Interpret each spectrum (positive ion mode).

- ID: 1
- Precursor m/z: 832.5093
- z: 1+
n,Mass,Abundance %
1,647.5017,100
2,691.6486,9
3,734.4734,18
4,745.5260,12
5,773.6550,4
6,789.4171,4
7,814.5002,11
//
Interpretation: Fragments are those of a phosphatidylserine. Mass fits PS 40:8, C46H74NO10P, as [M+H]+. Eluted at 39.1 min.
Assigned peaks: 814.5002 C46H73NO9P+ (loss of H2O); 734.4734 C41H69NO8P+ (loss of C5H6O2)

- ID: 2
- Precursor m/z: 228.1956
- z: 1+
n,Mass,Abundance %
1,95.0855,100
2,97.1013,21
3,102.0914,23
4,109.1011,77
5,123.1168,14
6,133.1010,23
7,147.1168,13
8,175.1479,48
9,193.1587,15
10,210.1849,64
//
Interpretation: The ion is C13H26NO2+. Class: Fatty Acyls. Eluted at 25.7 min.
Assigned peaks: 210.1849 C13H24NO+ (loss of H2O); 193.1587 C13H21O+ (loss of H2O + NH3); 175.1479 C13H19+ (loss of 2 H2O + NH3); 147.1168 C11H15+ (loss of C2H11NO2); 133.1010 C10H13+ (loss of C3H13NO2); 123.1168 C9H15+; 109.1011 C8H13+; 102.0914 C5H12NO+; 97.1013 C7H13+; 95.0855 C7H11+

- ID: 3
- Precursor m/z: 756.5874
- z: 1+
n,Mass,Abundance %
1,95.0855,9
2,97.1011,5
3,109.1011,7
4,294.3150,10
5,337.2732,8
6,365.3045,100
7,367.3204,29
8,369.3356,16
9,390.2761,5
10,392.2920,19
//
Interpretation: The ion is C43H83NO7P+. Class: Glycerophospholipids. Eluted at 60.7 min.
Assigned peaks: 392.2920 C20H43NO4P+; 390.2761 C20H41NO4P+; 369.3356 C23H45O3+; 367.3204 C23H43O3+; 365.3045 C23H41O3+; 337.2732 C21H37O3+; 294.3150 C20H40N+; 109.1011 C8H13+; 97.1011 C7H13+; 95.0855 C7H11+

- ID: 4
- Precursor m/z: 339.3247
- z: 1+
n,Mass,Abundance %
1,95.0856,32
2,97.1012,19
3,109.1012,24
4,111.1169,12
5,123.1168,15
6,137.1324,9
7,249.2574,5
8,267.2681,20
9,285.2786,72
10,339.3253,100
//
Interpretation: The ion is C22H43O2+. Eluted at 39.2 min.
Assigned peaks: 339.3253 precursor; 285.2786 C18H37O2+ (loss of C4H6); 267.2681 C18H35O+ (loss of C4H8O); 249.2574 C18H33+ (loss of C4H10O2); 137.1324 C10H17+; 123.1168 C9H15+; 111.1169 C8H15+; 109.1012 C8H13+; 97.1012 C7H13+; 95.0856 C7H11+

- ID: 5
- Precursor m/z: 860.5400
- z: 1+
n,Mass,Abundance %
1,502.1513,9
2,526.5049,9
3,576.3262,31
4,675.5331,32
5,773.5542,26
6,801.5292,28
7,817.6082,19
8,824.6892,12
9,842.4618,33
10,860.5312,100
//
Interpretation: PS 42:8, C48H78NO10P, [M+H]+; phosphatidylserine by its class-specific fragments. Eluted at 35.5 min.
Assigned peaks: 801.5292 C46H76NO8P+•; 576.3262 C28H51NO9P+

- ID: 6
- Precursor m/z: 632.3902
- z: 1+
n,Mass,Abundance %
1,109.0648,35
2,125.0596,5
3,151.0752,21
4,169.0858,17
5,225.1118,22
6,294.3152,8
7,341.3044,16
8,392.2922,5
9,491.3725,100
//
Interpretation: The ion is C32H59NO9P+. Class: Glycerophospholipids. Eluted at 24.6 min.
Assigned peaks: 491.3725 C30H51O5+; 392.2922 C20H43NO4P+; 341.3044 C21H41O3+; 294.3152 C20H40N+; 225.1118 C12H17O4+; 169.0858 C9H13O3+; 151.0752 C9H11O2+; 125.0596 C7H9O2+; 109.0648 C7H9O+

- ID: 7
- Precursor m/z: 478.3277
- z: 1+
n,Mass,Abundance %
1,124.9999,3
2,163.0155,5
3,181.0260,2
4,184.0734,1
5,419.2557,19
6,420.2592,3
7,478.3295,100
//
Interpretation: The ion is C24H49NO6P+. Class: Glycerophospholipids. Eluted at 17.7 min.
Assigned peaks: 478.3295 precursor; 419.2557 C21H40O6P+ (loss of C3H9N); 184.0734 C5H15NO4P+; 181.0260 C5H10O5P+; 163.0155 C5H8O4P+; 124.9999 C2H6O4P+

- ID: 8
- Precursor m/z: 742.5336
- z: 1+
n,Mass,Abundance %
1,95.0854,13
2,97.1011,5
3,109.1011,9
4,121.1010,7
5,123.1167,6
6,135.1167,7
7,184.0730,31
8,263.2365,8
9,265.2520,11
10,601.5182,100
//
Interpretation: The ion is C41H77NO8P+. Class: Glycerophospholipids. Eluted at 53.6 min.
Assigned peaks: 601.5182 C39H69O4+; 265.2520 C18H33O+; 263.2365 C18H31O+; 184.0730 C5H15NO4P+; 135.1167 C10H15+; 123.1167 C9H15+; 121.1010 C9H13+; 109.1011 C8H13+; 97.1011 C7H13+; 95.0854 C7H11+

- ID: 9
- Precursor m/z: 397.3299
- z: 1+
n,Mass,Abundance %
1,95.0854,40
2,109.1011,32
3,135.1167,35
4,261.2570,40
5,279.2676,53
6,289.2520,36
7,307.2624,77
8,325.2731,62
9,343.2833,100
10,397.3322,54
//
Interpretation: The ion is C24H45O4+. Eluted at 38.0 min.
Assigned peaks: 397.3322 precursor; 343.2833 C20H39O4+ (loss of C4H6); 325.2731 C20H37O3+ (loss of C4H8O); 307.2624 C20H35O2+ (loss of C4H10O2); 279.2676 C19H35O+; 261.2570 C19H33+; 135.1167 C10H15+; 109.1011 C8H13+; 95.0854 C7H11+
Possible structures for C24H44O4 [M+H]+ (probability): 1,6-dioxacyclohexacosane-7,26-dione, O=C1CCCCCCCCCCCCCCCCCCC(=O)OCCCCO1, p=0.11; none of these, p=0.89

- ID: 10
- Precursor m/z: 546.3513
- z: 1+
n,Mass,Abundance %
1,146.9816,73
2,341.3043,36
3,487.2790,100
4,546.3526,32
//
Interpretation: Level 3: C26H54NO7P | [M+Na]+ | LPC 18:0 or isomer. The spectrum gives chain length, not branching or attachment site. Compound class: lysophosphatidylcholine. Eluted at 21.8 min.
Assigned peaks: 546.3526 precursor; 487.2790 C23H45NaO7P+ (loss of C3H9N); 341.3043 C21H41O3+; 146.9816 C2H5NaO4P+

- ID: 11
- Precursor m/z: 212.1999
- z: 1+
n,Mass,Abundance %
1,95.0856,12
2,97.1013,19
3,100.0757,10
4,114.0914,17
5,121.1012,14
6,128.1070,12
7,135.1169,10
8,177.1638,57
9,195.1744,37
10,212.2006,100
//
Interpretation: The ion is C13H26NO+. Eluted at 25.1 min.
Assigned peaks: 212.2006 precursor; 195.1744 C13H23O+ (loss of NH3); 177.1638 C13H21+ (loss of H2O + NH3); 135.1169 C10H15+ (loss of C3H11NO); 128.1070 C7H14NO+ (loss of C6H12); 114.0914 C6H12NO+ (loss of C7H14); 100.0757 C5H10NO+; 97.1013 C7H13+; 95.0856 C7H11+

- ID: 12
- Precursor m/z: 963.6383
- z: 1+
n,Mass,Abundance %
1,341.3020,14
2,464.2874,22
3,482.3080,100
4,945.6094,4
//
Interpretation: The ion is C46H97N2O14P2+. Another ion of the same compound would help confirm this. Eluted at 23.4 min.

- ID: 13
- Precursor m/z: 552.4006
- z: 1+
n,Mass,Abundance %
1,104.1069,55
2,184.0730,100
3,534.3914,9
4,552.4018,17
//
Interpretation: Fragments are those of a lysophosphatidylcholine. Mass fits LPC 20:0, C28H58NO7P, as [M+H]+. The spectrum gives chain length, not branching or attachment site. Eluted at 27.6 min.
Assigned peaks: 552.4018 precursor; 534.3914 C28H57NO6P+ (loss of H2O); 184.0730 C5H15NO4P+; 104.1069 C5H14NO+

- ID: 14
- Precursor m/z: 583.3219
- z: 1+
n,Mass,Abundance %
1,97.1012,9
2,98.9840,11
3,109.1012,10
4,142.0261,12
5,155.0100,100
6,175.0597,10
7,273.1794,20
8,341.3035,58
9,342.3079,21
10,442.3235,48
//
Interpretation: The ion is C27H52O11P+. Class: Glycerophospholipids. Eluted at 19.5 min.
Assigned peaks: 341.3035 C21H41O3+; 175.0597 C7H11O5+; 155.0100 C3H8O5P+; 142.0261 C6H6O4+•; 109.1012 C8H13+; 98.9840 H4O4P+; 97.1012 C7H13+

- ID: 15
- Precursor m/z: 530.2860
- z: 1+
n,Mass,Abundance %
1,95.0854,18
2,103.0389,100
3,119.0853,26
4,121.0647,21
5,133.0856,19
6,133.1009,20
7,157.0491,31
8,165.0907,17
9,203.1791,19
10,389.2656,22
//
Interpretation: Ion C26H45NO8P+, likely [M+H]+ of C26H44NO8P; structure open. Class: Glycerophospholipids. Eluted at 16.0 min.
Assigned peaks: 203.1791 C15H23+; 165.0907 C10H13O2+; 157.0491 C7H9O4+; 133.1009 C10H13+; 133.0856 C6H13O3+; 121.0647 C8H9O+; 119.0853 C9H11+; 103.0389 C4H7O3+; 95.0854 C7H11+
Possible structures for C26H44NO8P [M+H]+ (probability): CCCCCC=CCC=CCC=CCC=CCCCC(=O)OCC(COP(=O)(O)OCCN)OC=O (in silico), p=0.07; CCCCCC=CCC=CCC=CCC=CCCCC(=O)OC(COC=O)COP(=O)(O)OCCN (in silico), p=0.06; none of these, p=0.87

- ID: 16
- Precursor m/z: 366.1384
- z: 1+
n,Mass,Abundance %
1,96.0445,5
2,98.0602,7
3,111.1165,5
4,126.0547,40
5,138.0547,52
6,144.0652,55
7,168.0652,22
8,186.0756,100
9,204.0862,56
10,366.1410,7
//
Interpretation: The ion is C14H24NO10+. Class: Organooxygen compounds. Eluted at 39.9 min.
Assigned peaks: 366.1410 precursor; 204.0862 C8H14NO5+; 186.0756 C8H12NO4+; 168.0652 C8H10NO3+; 144.0652 C6H10NO3+; 138.0547 C7H8NO2+; 126.0547 C6H8NO2+; 111.1165 C8H15+; 98.0602 C5H8NO+; 96.0445 C5H6NO+

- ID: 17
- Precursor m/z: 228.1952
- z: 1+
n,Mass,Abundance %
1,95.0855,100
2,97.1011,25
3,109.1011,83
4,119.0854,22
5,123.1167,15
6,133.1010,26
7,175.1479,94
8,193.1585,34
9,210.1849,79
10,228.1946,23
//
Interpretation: The ion is C13H26NO2+. Class: Fatty Acyls. Eluted at 26.9 min.
Assigned peaks: 228.1946 precursor; 210.1849 C13H24NO+ (loss of H2O); 193.1585 C13H21O+ (loss of H2O + NH3); 175.1479 C13H19+ (loss of 2 H2O + NH3); 133.1010 C10H13+ (loss of C3H13NO2); 123.1167 C9H15+; 119.0854 C9H11+; 109.1011 C8H13+; 97.1011 C7H13+; 95.0855 C7H11+

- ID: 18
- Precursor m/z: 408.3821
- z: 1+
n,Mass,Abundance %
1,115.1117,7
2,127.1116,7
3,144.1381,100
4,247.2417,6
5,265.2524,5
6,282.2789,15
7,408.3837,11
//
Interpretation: The ion is C26H50NO2+. Eluted at 33.6 min.
Assigned peaks: 408.3837 precursor; 282.2789 C18H36NO+; 265.2524 C18H33O+; 247.2417 C18H31+; 144.1381 C8H18NO+; 127.1116 C8H15O+; 115.1117 C7H15O+

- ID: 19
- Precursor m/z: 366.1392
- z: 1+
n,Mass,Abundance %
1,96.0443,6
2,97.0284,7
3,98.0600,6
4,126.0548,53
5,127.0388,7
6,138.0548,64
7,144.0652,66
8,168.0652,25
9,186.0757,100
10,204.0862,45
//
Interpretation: The ion is C14H24NO10+. Class: Organooxygen compounds. Eluted at 45.6 min.
Assigned peaks: 204.0862 C8H14NO5+; 186.0757 C8H12NO4+; 168.0652 C8H10NO3+; 144.0652 C6H10NO3+; 138.0548 C7H8NO2+; 127.0388 C6H7O3+; 126.0548 C6H8NO2+; 98.0600 C5H8NO+; 97.0284 C5H5O2+; 96.0443 C5H6NO+

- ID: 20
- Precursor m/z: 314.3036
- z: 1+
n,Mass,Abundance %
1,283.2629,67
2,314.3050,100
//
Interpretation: The ion is C19H40NO2+. Eluted at 23.2 min.
Assigned peaks: 314.3050 precursor; 283.2629 C18H35O2+ (loss of CH5N)

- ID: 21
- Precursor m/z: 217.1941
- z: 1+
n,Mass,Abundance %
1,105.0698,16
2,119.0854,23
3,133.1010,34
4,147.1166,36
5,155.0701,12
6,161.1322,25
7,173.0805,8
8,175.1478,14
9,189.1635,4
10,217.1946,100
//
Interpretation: The ion is C16H25+. Eluted at 20.9 min.
Assigned peaks: 217.1946 precursor; 189.1635 C14H21+ (loss of C2H4); 175.1478 C13H19+ (loss of C3H6); 161.1322 C12H17+ (loss of C4H8); 147.1166 C11H15+ (loss of C5H10); 133.1010 C10H13+ (loss of C6H12); 119.0854 C9H11+ (loss of C7H14); 105.0698 C8H9+

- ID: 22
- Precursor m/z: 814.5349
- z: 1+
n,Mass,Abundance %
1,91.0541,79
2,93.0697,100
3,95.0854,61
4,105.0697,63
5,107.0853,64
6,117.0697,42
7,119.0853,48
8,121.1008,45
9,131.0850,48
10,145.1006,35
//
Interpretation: The ion is C47H77NO8P+. Class: Glycerophospholipids. Eluted at 50.4 min.
Assigned peaks: 145.1006 C11H13+; 131.0850 C10H11+; 121.1008 C9H13+; 119.0853 C9H11+; 117.0697 C9H9+; 107.0853 C8H11+; 105.0697 C8H9+; 95.0854 C7H11+; 93.0697 C7H9+; 91.0541 C7H7+

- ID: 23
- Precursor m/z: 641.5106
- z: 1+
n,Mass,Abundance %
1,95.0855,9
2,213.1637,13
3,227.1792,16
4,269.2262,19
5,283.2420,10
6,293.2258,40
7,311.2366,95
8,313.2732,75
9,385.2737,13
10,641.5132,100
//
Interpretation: Ion formula probably C41H69O5+. Eluted at 57.9 min.
Assigned peaks: 641.5132 precursor; 385.2737 C25H37O3+; 313.2732 C19H37O3+; 311.2366 C22H31O+; 293.2258 C22H29+; 283.2420 C21H31+; 269.2262 C20H29+; 227.1792 C17H23+; 213.1637 C16H21+; 95.0855 C7H11+

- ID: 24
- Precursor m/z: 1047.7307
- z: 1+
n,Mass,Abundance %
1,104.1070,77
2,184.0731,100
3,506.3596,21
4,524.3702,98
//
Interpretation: The ion is C52H109N2O14P2+. Class: Glycerophospholipids. Eluted at 22.6 min.
Assigned peaks: 184.0731 C5H15NO4P+; 104.1070 C5H14NO+

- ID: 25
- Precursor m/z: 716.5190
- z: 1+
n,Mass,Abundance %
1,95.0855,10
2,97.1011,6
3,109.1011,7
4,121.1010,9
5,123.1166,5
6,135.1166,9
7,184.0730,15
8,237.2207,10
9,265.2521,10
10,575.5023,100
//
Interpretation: The ion is C39H75NO8P+. Class: Glycerophospholipids. Eluted at 52.4 min.
Assigned peaks: 575.5023 C37H67O4+; 265.2521 C18H33O+; 237.2207 C16H29O+; 184.0730 C5H15NO4P+; 135.1166 C10H15+; 123.1166 C9H15+; 121.1010 C9H13+; 109.1011 C8H13+; 97.1011 C7H13+; 95.0855 C7H11+

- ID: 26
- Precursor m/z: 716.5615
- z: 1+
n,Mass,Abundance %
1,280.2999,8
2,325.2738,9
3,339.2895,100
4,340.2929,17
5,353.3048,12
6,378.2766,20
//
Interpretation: Ion C40H79NO7P+, likely [M+H]+ of C40H78NO7P; structure open. Class: Glycerophospholipids. Eluted at 58.4 min.
Assigned peaks: 378.2766 C19H41NO4P+; 353.3048 C22H41O3+; 339.2895 C21H39O3+; 325.2738 C20H37O3+; 280.2999 C19H38N+

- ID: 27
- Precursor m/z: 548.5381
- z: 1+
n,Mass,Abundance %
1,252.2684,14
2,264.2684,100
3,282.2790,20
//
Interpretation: Ion C36H70NO2+, likely [M+H-H2O]+ of C36H71NO3; structure open. Class: Sphingolipids. Eluted at 58.2 min.
Assigned peaks: 282.2790 C18H36NO+; 264.2684 C18H34N+; 252.2684 C17H34N+

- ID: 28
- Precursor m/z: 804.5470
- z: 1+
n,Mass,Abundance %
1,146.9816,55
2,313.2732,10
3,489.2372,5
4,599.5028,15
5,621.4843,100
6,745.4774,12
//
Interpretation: Ion C44H80NNaO8P+, likely [M+Na]+ of C44H80NO8P; structure open. Class: Glycerophospholipids. Eluted at 51.5 min.
Assigned peaks: 745.4774 C41H71NaO8P+ (loss of C3H9N); 489.2372 C25H39NaO6P+; 313.2732 C19H37O3+; 146.9816 C2H5NaO4P+

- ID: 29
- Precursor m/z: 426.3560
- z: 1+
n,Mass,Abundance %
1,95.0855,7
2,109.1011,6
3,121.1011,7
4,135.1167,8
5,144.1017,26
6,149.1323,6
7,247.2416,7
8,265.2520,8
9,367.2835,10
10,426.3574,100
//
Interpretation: The ion is C25H48NO4+. Class: Fatty Acyls. Eluted at 17.8 min.
Assigned peaks: 426.3574 precursor; 367.2835 C22H39O4+ (loss of C3H9N); 265.2520 C18H33O+; 247.2416 C18H31+; 149.1323 C11H17+; 144.1017 C7H14NO2+; 135.1167 C10H15+; 121.1011 C9H13+; 109.1011 C8H13+; 95.0855 C7H11+

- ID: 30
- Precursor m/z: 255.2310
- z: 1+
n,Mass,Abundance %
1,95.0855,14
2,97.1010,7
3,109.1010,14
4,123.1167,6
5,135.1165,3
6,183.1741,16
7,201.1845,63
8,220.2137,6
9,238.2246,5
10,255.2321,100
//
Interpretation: The ion is C16H31O2+. Eluted at 20.3 min.
Assigned peaks: 255.2321 precursor; 201.1845 C12H25O2+ (loss of C4H6); 183.1741 C12H23O+ (loss of C4H8O); 135.1165 C10H15+; 123.1167 C9H15+; 109.1010 C8H13+; 97.1010 C7H13+; 95.0855 C7H11+

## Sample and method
Source: Mus musculus
Instrument: LTQ Orbitrap Velos
Preparation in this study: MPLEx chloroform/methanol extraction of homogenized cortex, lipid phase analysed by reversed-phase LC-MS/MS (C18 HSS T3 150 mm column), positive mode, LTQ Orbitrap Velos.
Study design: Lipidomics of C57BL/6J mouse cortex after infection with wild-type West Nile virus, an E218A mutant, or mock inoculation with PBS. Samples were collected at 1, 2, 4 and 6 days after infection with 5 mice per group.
Extract: MPLEx chloroform/methanol, lipid phase
Strain: C57BL/6J
Treatment: West Nile virus E218A mutant
Time: 2 days
Material: brain cortex
Method: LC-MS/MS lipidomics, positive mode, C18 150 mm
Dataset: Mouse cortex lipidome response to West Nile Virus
